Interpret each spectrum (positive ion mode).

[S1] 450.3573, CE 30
* mz 60.0809 intens 999 = C3H10N+
* mz 149.0231 intens 77 = C8H5O3+
Assignment: Ion formula C27H48NO4+; adduct and structure open. Retention time: 1744 s.

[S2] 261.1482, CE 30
* mz 57.0700 intens 162 = C4H9+
* mz 71.0854 intens 137 = C5H11+ (C11H10O3 lost)
* mz 149.0230 intens 999 = C8H5O3+ (C8H16 lost)
Assignment: Ion formula C16H21O3+; adduct and structure open. Class: Benzene and substituted derivatives. Retention time: 1744 s.

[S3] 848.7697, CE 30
* mz 67.0541 intens 291 = C5H7+
* mz 69.0697 intens 448 = C5H9+
* mz 71.0854 intens 331 = C5H11+
* mz 81.0698 intens 652 = C6H9+
* mz 83.0852 intens 677 = C6H11+
* mz 85.1013 intens 289 = C6H13+
* mz 92.1021 intens 207
* mz 95.0852 intens 622 = C7H11+
* mz 97.1010 intens 476 = C7H13+
* mz 109.1005 intens 374 = C8H13+
* mz 121.1005 intens 314 = C9H13+
* mz 271.8115 intens 320
* mz 549.4885 intens 954
* mz 575.4999 intens 999 = C37H67O4+
* mz 577.5143 intens 813
* mz 686.4987 intens 259
* mz 816.5757 intens 310
Assignment: Level 3: TG 50:2 | C53H98O6 | [M+NH4]+. Only the total of carbons and double bonds is known. Retention time: 1746 s.

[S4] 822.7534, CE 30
* mz 57.0698 intens 334 = C4H9+
* mz 62.0846 intens 88
* mz 67.0540 intens 202 = C5H7+
* mz 69.0697 intens 184 = C5H9+
* mz 71.0854 intens 328 = C5H11+
* mz 74.9377 intens 102
* mz 81.0697 intens 333 = C6H9+
* mz 83.0852 intens 363 = C6H11+
* mz 85.1009 intens 313 = C6H13+
* mz 92.0083 intens 218
* mz 95.0853 intens 508 = C7H11+
* mz 109.1010 intens 239 = C8H13+
* mz 123.1164 intens 216 = C9H15+
* mz 135.1174 intens 143 = C10H15+
* mz 139.8850 intens 109
* mz 174.2078 intens 136
* mz 242.9506 intens 130
* mz 354.2026 intens 123
* mz 416.8369 intens 149
* mz 549.4838 intens 999
* mz 551.4988 intens 512
* mz 594.2112 intens 147
Assignment: Lipid: TG 48:1 (C51H96O6, [M+NH4]+). Only the total of carbons and double bonds is known. Retention time: 1746 s.

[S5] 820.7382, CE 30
* mz 57.0700 intens 278 = C4H9+
* mz 61.0542 intens 58
* mz 67.0543 intens 280 = C5H7+
* mz 69.0697 intens 340 = C5H9+
* mz 71.0855 intens 216 = C5H11+
* mz 79.0536 intens 57 = C6H7+
* mz 81.0698 intens 484 = C6H9+
* mz 83.0851 intens 370 = C6H11+
* mz 85.1009 intens 147 = C6H13+
* mz 93.0698 intens 145 = C7H9+
* mz 95.0852 intens 531 = C7H11+
* mz 97.1010 intens 262 = C7H13+
* mz 107.0854 intens 118 = C8H11+
* mz 109.1011 intens 303 = C8H13+
* mz 111.1165 intens 138 = C8H15+
* mz 121.1010 intens 242 = C9H13+
* mz 123.1165 intens 219 = C9H15+
* mz 135.1162 intens 274 = C10H15+
* mz 137.1326 intens 115 = C10H17+
* mz 149.1317 intens 119 = C11H17+
* mz 174.2054 intens 64
* mz 237.2200 intens 143 = C16H29O+
* mz 239.2371 intens 119 = C16H31O+
* mz 311.2577 intens 73 = C19H35O3+
* mz 394.2405 intens 61
* mz 547.4698 intens 427 = C35H63O4+
* mz 549.4863 intens 999 = C35H65O4+
Assignment: triacylglycerol; TG 48:2; C51H94O6; [M+NH4]+. Sum composition; the individual chains are not resolved. Retention time: 1747 s.

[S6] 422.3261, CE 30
* mz 57.0700 intens 110 = C4H9+
* mz 71.0854 intens 134 = C5H11+
* mz 92.0095 intens 59
* mz 102.1275 intens 70
* mz 149.0229 intens 999 = C8H5O3+
* mz 157.8397 intens 47
* mz 167.0330 intens 160 = C8H7O4+
* mz 210.8770 intens 52
* mz 238.8669 intens 46
* mz 356.0567 intens 50
* mz 379.6609 intens 51
Assignment: Ion C25H44NO4+, likely [M+NH4]+ of C25H40O4; structure open. Class: Benzene and substituted derivatives. Retention time: 1749 s.

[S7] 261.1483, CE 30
* mz 57.0699 intens 159 = C4H9+
* mz 71.0855 intens 150 = C5H11+ (C11H10O3 lost)
* mz 121.0283 intens 43 = C7H5O2+ (C9H16O lost)
* mz 149.0230 intens 999 = C8H5O3+ (C8H16 lost)
Assignment: Ion formula C16H21O3+; adduct and structure open. Class: Benzene and substituted derivatives. Retention time: 1750 s.

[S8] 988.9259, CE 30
* mz 69.0697 intens 214 = C5H9+
* mz 71.0854 intens 231 = C5H11+
* mz 81.0055 intens 221
* mz 81.0698 intens 457 = C6H9+
* mz 83.0854 intens 631 = C6H11+
* mz 85.1007 intens 224 = C6H13+
* mz 88.1116 intens 310
* mz 92.0098 intens 999
* mz 95.0853 intens 580 = C7H11+
* mz 97.1010 intens 474 = C7H13+
* mz 109.1016 intens 240 = C8H13+
* mz 121.1010 intens 246 = C9H13+
* mz 256.8614 intens 247
* mz 577.5146 intens 677
* mz 605.5443 intens 479
* mz 689.6404 intens 855 = C45H85O4+
* mz 694.5549 intens 262
* mz 715.6566 intens 471 = C47H87O4+
Assignment: Ion formula C63H122NO6+; adduct and structure open. Class: Glycerolipids. Retention time: 1753 s.

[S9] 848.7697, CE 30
* mz 62.9675 intens 258
* mz 67.0542 intens 294 = C5H7+
* mz 68.0402 intens 330
* mz 69.0695 intens 500 = C5H9+
* mz 71.0852 intens 420 = C5H11+
* mz 81.0696 intens 675 = C6H9+
* mz 83.0852 intens 911 = C6H11+
* mz 85.1010 intens 704 = C6H13+
* mz 88.1121 intens 298
* mz 92.0098 intens 438
* mz 95.0852 intens 667 = C7H11+
* mz 109.1014 intens 452 = C8H13+
* mz 111.1172 intens 331 = C8H15+
* mz 121.1006 intens 893 = C9H13+
* mz 123.0263 intens 326
* mz 133.0858 intens 318
* mz 150.0252 intens 364
* mz 549.4890 intens 844
* mz 577.5156 intens 999 = C37H69O4+
Assignment: Ion formula C53H102NO6+; adduct and structure open. Retention time: 1753 s.

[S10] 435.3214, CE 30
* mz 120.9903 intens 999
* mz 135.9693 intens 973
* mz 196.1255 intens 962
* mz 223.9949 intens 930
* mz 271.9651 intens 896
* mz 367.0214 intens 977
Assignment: No annotation. Retention time: 1753 s.

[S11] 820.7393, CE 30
* mz 57.0698 intens 105 = C4H9+
* mz 61.0542 intens 64
* mz 69.0697 intens 108 = C5H9+
* mz 81.0697 intens 160 = C6H9+
* mz 83.0854 intens 114 = C6H11+
* mz 92.0082 intens 74
* mz 95.0852 intens 149 = C7H11+
* mz 97.1010 intens 77 = C7H13+
* mz 109.1014 intens 119 = C8H13+
* mz 113.9713 intens 63
* mz 121.1009 intens 140 = C9H13+
* mz 135.1167 intens 124 = C10H15+
* mz 173.8539 intens 82
* mz 237.2213 intens 150 = C16H29O+
* mz 272.2207 intens 65 = C15H30NO3+
* mz 318.7324 intens 79
* mz 378.8814 intens 78
* mz 521.4562 intens 85 = C33H61O4+
* mz 547.4706 intens 548 = C35H63O4+
* mz 549.4868 intens 999 = C35H65O4+
Assignment: Lipid: TG 48:2 (C51H94O6, [M+NH4]+). Retention time: 1754 s.

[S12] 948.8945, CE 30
* mz 69.0700 intens 283 = C5H9+
* mz 71.0852 intens 313 = C5H11+
* mz 81.0697 intens 582 = C6H9+
* mz 83.0852 intens 283 = C6H11+
* mz 85.1009 intens 418 = C6H13+
* mz 92.0095 intens 999
* mz 95.0851 intens 517 = C7H11+
* mz 97.1010 intens 414 = C7H13+
* mz 109.1014 intens 308 = C8H13+
* mz 111.1169 intens 283 = C8H15+
* mz 181.9388 intens 278
* mz 196.8435 intens 231
* mz 328.9470 intens 245
* mz 549.4839 intens 348
* mz 553.0151 intens 280
* mz 563.5054 intens 424
* mz 675.6204 intens 506
* mz 677.6339 intens 560
* mz 689.6381 intens 306
Assignment: Ion formula probably C60H118NO6+. Retention time: 1755 s.

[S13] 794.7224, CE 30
* mz 57.0700 intens 478 = C4H9+
* mz 61.9457 intens 278
* mz 69.0698 intens 337 = C5H9+
* mz 71.0854 intens 433 = C5H11+
* mz 81.0701 intens 302 = C6H9+
* mz 92.0066 intens 999
* mz 95.0848 intens 429 = C7H11+
* mz 123.1170 intens 338 = C9H15+
* mz 256.8060 intens 348
* mz 521.4528 intens 881
* mz 523.4684 intens 819
* mz 549.4850 intens 508 = C35H65O4+
Assignment: triacylglycerol; TG 46:1; C49H92O6; [M+NH4]+. Retention time: 1755 s.

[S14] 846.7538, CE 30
* mz 81.0695 intens 204 = C6H9+
* mz 92.0112 intens 524
* mz 97.1011 intens 250 = C7H13+
* mz 109.1010 intens 201 = C8H13+
* mz 121.1011 intens 209 = C9H13+
* mz 131.0229 intens 158
* mz 135.1161 intens 228 = C10H15+
* mz 329.6733 intens 171
* mz 369.6902 intens 193
* mz 519.0530 intens 190
* mz 547.4675 intens 303
* mz 575.5016 intens 999 = C37H67O4+
* mz 770.3533 intens 188
Assignment: Ion C53H100NO6+, likely [M+NH4]+ of C53H96O6; structure open. Class: Glycerolipids. Retention time: 1755 s.

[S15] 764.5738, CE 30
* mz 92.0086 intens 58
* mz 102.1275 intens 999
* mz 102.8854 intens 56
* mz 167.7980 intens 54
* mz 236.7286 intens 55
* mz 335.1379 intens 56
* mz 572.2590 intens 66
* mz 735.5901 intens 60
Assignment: No annotation. Retention time: 1757 s.

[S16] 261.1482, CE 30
* mz 57.0699 intens 161 = C4H9+
* mz 71.0855 intens 132 = C5H11+ (C11H10O3 lost)
* mz 121.0282 intens 42 = C7H5O2+ (C9H16O lost)
* mz 149.0230 intens 999 = C8H5O3+ (C8H16 lost)
Assignment: Ion formula C16H21O3+; adduct and structure open. Class: Benzene and substituted derivatives. Retention time: 1757 s.

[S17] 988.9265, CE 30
* mz 69.0698 intens 361 = C5H9+
* mz 81.0701 intens 433 = C6H9+
* mz 83.0852 intens 457 = C6H11+
* mz 85.1014 intens 273 = C6H13+
* mz 92.0081 intens 928
* mz 95.0853 intens 710 = C7H11+
* mz 96.9600 intens 239
* mz 97.1010 intens 284 = C7H13+
* mz 123.1172 intens 323 = C9H15+
* mz 135.1172 intens 273 = C10H15+
* mz 325.8405 intens 304
* mz 473.1557 intens 279
* mz 492.4701 intens 307
* mz 577.5165 intens 807 = C37H69O4+
* mz 605.5526 intens 285
* mz 687.6294 intens 319
* mz 689.6415 intens 999 = C45H85O4+
* mz 695.7711 intens 300
* mz 715.6550 intens 482
Assignment: Level 3: TG 60:2 | C63H118O6 | [M+NH4]+. Retention time: 1759 s.

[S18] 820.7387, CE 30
* mz 57.0698 intens 74 = C4H9+
* mz 61.0543 intens 52
* mz 67.0541 intens 134 = C5H7+
* mz 69.0698 intens 132 = C5H9+
* mz 71.0854 intens 94 = C5H11+
* mz 81.0697 intens 176 = C6H9+
* mz 83.0852 intens 164 = C6H11+
* mz 85.1010 intens 74 = C6H13+
* mz 92.0076 intens 190
* mz 92.0130 intens 77
* mz 93.0698 intens 72 = C7H9+
* mz 95.0854 intens 265 = C7H11+
* mz 97.1010 intens 132 = C7H13+
* mz 106.0868 intens 60 = C4H12NO2+
* mz 109.1010 intens 123 = C8H13+
* mz 121.1010 intens 122 = C9H13+
* mz 123.1164 intens 121 = C9H15+
* mz 135.1165 intens 85 = C10H15+
* mz 137.1328 intens 65 = C10H17+
* mz 149.1325 intens 62 = C11H17+
* mz 169.8830 intens 56
* mz 219.2117 intens 56
* mz 232.1613 intens 68
* mz 237.2225 intens 117
* mz 278.8473 intens 55
* mz 381.8451 intens 57
* mz 406.9558 intens 59
* mz 547.4707 intens 510 = C35H63O4+
* mz 549.4846 intens 999 = C35H65O4+
Assignment: triacylglycerol; TG 48:2; C51H94O6; [M+NH4]+. Sum composition; the individual chains are not resolved. Retention time: 1760 s.

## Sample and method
Organism: Mus musculus
Mass spectrometer: Thermo Q Exactive Orbitrap
Sample metadata: strain: 3T3-L1; treatment: even-chain fatty acid mix (FA 16:0, FA 16:1(9Z)); material: differentiated adipocytes (cultured cells); time: 96 h; genotype: wild type; dose: 100 uM
Project: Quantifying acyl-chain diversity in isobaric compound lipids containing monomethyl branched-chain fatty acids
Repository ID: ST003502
